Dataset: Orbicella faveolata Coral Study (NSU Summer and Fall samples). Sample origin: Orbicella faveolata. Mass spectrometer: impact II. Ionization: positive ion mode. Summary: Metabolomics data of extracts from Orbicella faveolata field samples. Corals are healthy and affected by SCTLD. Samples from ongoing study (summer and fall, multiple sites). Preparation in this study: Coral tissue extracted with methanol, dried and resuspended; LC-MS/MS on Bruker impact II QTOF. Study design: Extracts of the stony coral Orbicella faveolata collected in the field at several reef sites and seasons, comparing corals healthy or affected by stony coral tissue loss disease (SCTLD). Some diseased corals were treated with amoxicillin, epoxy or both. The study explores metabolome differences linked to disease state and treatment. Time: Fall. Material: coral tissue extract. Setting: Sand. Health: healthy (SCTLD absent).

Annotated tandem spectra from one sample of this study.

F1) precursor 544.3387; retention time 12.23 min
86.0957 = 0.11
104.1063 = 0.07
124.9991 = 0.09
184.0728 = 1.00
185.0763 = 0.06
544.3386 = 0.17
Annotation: Lipid: LPC 20:4 (C28H50NO7P, [M+H]+).
Fragment ions: 86.0957 = C5H12N+; 104.1063 = C5H14NO+; 124.9991 = C2H6O4P+; 544.3386 = precursor

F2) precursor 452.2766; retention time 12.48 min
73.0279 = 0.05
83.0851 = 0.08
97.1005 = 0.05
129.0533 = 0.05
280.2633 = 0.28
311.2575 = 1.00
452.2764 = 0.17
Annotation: Fragments are those of a lysophosphatidylethanolamine. Mass fits LPE 16:1, C21H42NO7P, as [M+H]+.
Fragment ions: 73.0279 = C3H5O2+; 83.0851 = C6H11+; 97.1005 = C7H13+; 280.2633 = C18H34NO+ loss of C3H9O6P; 311.2575 = C19H35O3+ loss of C2H8NO4P; 452.2764 = precursor

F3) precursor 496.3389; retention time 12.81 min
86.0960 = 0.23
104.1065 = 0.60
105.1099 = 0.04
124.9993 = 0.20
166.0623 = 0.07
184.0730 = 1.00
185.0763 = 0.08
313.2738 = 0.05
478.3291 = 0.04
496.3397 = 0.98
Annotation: LPC 16:0, C24H50NO7P, [M+H]+; lysophosphatidylcholine by its class-specific fragments.
Fragment ions: 86.0960 = C5H12N+; 104.1065 = C5H14NO+; 124.9993 = C2H6O4P+; 166.0623 = C5H13NO3P+; 313.2738 = C19H37O3+ loss of C5H14NO4P; 496.3397 = precursor

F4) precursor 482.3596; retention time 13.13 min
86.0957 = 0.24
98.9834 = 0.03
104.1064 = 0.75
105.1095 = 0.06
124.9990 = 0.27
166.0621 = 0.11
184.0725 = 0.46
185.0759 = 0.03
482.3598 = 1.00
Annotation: Lipid LPC O-16:0 (C24H52NO6P, [M+H]+), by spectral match. Class: ether lysophosphatidylcholine.
Fragment ions: 86.0957 = C5H12N+; 98.9834 = H4O4P+; 104.1064 = C5H14NO+; 124.9990 = C2H6O4P+; 166.0621 = C5H13NO3P+; 482.3598 = precursor

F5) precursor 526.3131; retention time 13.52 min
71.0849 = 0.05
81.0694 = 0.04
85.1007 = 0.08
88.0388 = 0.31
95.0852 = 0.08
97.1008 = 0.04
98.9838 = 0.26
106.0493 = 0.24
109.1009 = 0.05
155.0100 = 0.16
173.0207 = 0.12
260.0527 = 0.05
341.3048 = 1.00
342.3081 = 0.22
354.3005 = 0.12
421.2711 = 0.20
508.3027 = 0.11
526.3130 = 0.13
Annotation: Tentative: LPS 18:0 (C24H48NO9P, [M+H]+). Branching and the place of the chain on the backbone are not determined.
Fragment ions: 95.0852 = C7H11+; 97.1008 = C7H13+; 98.9838 = H4O4P+; 106.0493 = C3H8NO3+; 109.1009 = C8H13+; 155.0100 = C3H8O5P+; 173.0207 = C3H10O6P+; 341.3048 = C21H41O3+ loss of C3H8NO6P; 354.3005 = C21H40NO3+ loss of C3H9O6P; 421.2711 = C21H42O6P+ loss of C3H7NO3; 526.3130 = precursor

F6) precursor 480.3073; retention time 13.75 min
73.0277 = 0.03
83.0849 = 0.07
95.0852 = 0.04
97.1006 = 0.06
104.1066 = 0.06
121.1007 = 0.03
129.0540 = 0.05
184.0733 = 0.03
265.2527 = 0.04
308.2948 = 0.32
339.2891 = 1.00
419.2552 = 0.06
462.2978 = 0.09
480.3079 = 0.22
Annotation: LPE 18:1, C23H46NO7P, [M+H]+; lysophosphatidylethanolamine by its class-specific fragments.
Fragment ions: 83.0849 = C6H11+; 97.1006 = C7H13+; 129.0540 = C6H9O3+; 308.2948 = C20H38NO+ loss of C3H9O6P; 339.2891 = C21H39O3+ loss of C2H8NO4P; 419.2552 = C21H40O6P+ loss of C2H7NO; 462.2978 = C23H45NO6P+ loss of H2O; 480.3079 = precursor

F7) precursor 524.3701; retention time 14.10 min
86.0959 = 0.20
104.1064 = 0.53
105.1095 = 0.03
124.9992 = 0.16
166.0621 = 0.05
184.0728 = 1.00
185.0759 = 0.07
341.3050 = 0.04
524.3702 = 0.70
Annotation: Lipid: LPC 18:0 (C26H54NO7P, [M+H]+).
Fragment ions: 86.0959 = C5H12N+; 104.1064 = C5H14NO+; 124.9992 = C2H6O4P+; 166.0621 = C5H13NO3P+; 341.3050 = C21H41O3+ loss of C5H14NO4P; 524.3702 = precursor

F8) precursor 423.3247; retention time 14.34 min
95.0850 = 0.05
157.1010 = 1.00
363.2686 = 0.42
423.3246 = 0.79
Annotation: Ion formula C29H43O2+; adduct and structure open. Class: Steroids and steroid derivatives.
Fragment ions: 95.0850 = C7H11+; 157.1010 = C12H13+; 363.2686 = C26H35O+ loss of C3H8O; 423.3246 = precursor
Possible structures (probability): CC(=O)OC1CCc2c(ccc3c2CCC2(C)C3CCC2C(C)C=CC(C)C(C)C)C1 as [M+H]+ (30%); Cc1c(CCC(C)CO)ccc2c1C1(C)CCC3C(CC=C4CC(O)CCC43C)C1C2 as [M+H]+ (12%); C=C1C(=CC=C2CCCC3(C)C2CCC3C(C)C=CC(C)=C2CCC2)CC(O)CC1O as [M+H]+ (9%); CCCOC(CC1(CCC)CCc2ccccc2C1)Oc1ccc(CC(C)(C)C)cc1 as [M+H]+ (7%); CC(=O)OC1C=C2CC(O)CCC2(CO)C2CCC3(C)C(C(C)C=CCC(C)C)CCC3C12 as [M+H-2H2O]+ (5%); not listed (37%)

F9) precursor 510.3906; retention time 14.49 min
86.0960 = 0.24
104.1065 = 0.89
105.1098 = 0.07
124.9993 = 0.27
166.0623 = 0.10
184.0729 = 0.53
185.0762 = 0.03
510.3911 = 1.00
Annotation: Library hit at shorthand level: LPC O-18:0 | C26H56NO6P | [M+H]+. Class: ether lysophosphatidylcholine.
Fragment ions: 86.0960 = C5H12N+; 104.1065 = C5H14NO+; 124.9993 = C2H6O4P+; 166.0623 = C5H13NO3P+; 510.3911 = precursor

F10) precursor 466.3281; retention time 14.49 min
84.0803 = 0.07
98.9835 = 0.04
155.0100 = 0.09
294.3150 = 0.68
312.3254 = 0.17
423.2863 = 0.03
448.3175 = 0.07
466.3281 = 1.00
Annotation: Likely formula C23H48NO6P ([M+H]+, ion C23H49NO6P+). Class: Glycerophospholipids.
Fragment ions: 84.0803 = C5H10N+; 98.9835 = H4O4P+; 155.0100 = C3H8O5P+; 294.3150 = C20H40N+ loss of C3H9O6P; 312.3254 = C20H42NO+ loss of C3H7O5P; 423.2863 = C21H44O6P+ loss of C2H5N; 448.3175 = C23H47NO5P+ loss of H2O; 466.3281 = precursor

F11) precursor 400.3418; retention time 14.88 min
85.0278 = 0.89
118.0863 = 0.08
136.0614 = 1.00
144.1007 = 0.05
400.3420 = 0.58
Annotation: Ion formula C23H46NO4+; adduct and structure open. Class: Fatty Acyls.
Fragment ions: 85.0278 = C4H5O2+; 118.0863 = C5H12NO2+; 136.0614 = C4H10NO4+; 400.3420 = precursor

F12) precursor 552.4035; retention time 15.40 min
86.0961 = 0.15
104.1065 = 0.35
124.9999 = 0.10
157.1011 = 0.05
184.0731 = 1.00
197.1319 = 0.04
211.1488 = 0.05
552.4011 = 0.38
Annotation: LPC 20:0, C28H58NO7P, [M+H]+; lysophosphatidylcholine by its class-specific fragments.
Fragment ions: 86.0961 = C5H12N+; 104.1065 = C5H14NO+; 124.9999 = C2H6O4P+; 157.1011 = C12H13+; 211.1488 = C16H19+; 552.4011 = precursor

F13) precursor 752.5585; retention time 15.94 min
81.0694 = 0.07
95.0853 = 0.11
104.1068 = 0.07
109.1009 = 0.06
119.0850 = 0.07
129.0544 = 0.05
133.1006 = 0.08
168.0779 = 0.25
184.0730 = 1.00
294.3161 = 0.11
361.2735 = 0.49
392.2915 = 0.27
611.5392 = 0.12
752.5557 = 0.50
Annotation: Ion formula C43H79NO7P+; adduct and structure open. Class: Glycerophospholipids.
Fragment ions: 81.0694 = C6H9+; 95.0853 = C7H11+; 104.1068 = C5H14NO+; 109.1009 = C8H13+; 119.0850 = C9H11+; 129.0544 = C6H9O3+; 133.1006 = C10H13+; 168.0779 = C5H15NO3P+; 294.3161 = C20H40N+; 361.2735 = C23H37O3+; 392.2915 = C20H43NO4P+; 611.5392 = C41H71O3+ loss of C2H8NO4P; 752.5557 = precursor

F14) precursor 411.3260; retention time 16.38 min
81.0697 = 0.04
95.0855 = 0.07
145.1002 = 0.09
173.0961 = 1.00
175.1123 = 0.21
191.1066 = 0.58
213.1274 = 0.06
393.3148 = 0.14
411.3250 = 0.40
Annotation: Ion formula C28H43O2+; adduct and structure open. Class: Steroids and steroid derivatives.
Fragment ions: 81.0697 = C6H9+; 95.0855 = C7H11+; 145.1002 = C11H13+; 173.0961 = C12H13O+; 175.1123 = C12H15O+; 191.1066 = C12H15O2+; 213.1274 = C15H17O+ loss of C13H26O; 393.3148 = C28H41O+ loss of H2O; 411.3250 = precursor

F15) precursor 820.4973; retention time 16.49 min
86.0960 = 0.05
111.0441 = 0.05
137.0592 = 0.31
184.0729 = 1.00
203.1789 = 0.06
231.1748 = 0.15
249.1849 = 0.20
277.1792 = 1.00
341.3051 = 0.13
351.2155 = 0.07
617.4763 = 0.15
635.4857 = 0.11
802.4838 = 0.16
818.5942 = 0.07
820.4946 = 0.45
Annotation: Unknown.

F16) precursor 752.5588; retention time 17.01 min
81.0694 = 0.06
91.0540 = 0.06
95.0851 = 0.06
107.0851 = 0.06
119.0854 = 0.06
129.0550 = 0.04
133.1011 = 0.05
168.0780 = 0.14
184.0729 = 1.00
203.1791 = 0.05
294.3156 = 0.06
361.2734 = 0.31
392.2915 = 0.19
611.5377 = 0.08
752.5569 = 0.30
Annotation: Ion formula C43H79NO7P+; adduct and structure open. Class: Glycerophospholipids.
Fragment ions: 81.0694 = C6H9+; 91.0540 = C7H7+; 95.0851 = C7H11+; 107.0851 = C8H11+; 119.0854 = C9H11+; 129.0550 = C6H9O3+; 133.1011 = C10H13+; 168.0780 = C5H15NO3P+; 203.1791 = C15H23+; 294.3156 = C20H40N+; 361.2734 = C23H37O3+; 392.2915 = C20H43NO4P+; 611.5377 = C41H71O3+ loss of C2H8NO4P; 752.5569 = precursor

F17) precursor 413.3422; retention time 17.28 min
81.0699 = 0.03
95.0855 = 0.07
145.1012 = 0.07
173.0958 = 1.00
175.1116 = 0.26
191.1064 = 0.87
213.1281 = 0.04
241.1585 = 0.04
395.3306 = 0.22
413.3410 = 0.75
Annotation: Likely formula C28H44O2 ([M+H]+, ion C28H45O2+).
Fragment ions: 95.0855 = C7H11+; 145.1012 = C11H13+; 173.0958 = C12H13O+; 175.1116 = C12H15O+; 191.1064 = C12H15O2+; 213.1281 = C15H17O+; 395.3306 = C28H43O+ loss of H2O; 413.3410 = precursor
Possible structures for C28H44O2 [M+H]+ (probability): CC(C)C(C)CCC(C)C1CCC2C3=C(CCC21C)C1(C)CCC(O)CC1=CC3=O (in silico) (20%); not listed (80%)

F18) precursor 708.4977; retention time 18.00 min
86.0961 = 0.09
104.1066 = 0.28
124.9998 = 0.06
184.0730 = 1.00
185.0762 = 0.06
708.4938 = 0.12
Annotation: Level 3: PC O-32:6 | C40H70NO7P | [M+H]+. Sum composition; the individual chains are not resolved.
Fragment ions: 86.0961 = C5H12N+; 104.1066 = C5H14NO+; 124.9998 = C2H6O4P+; 708.4938 = precursor
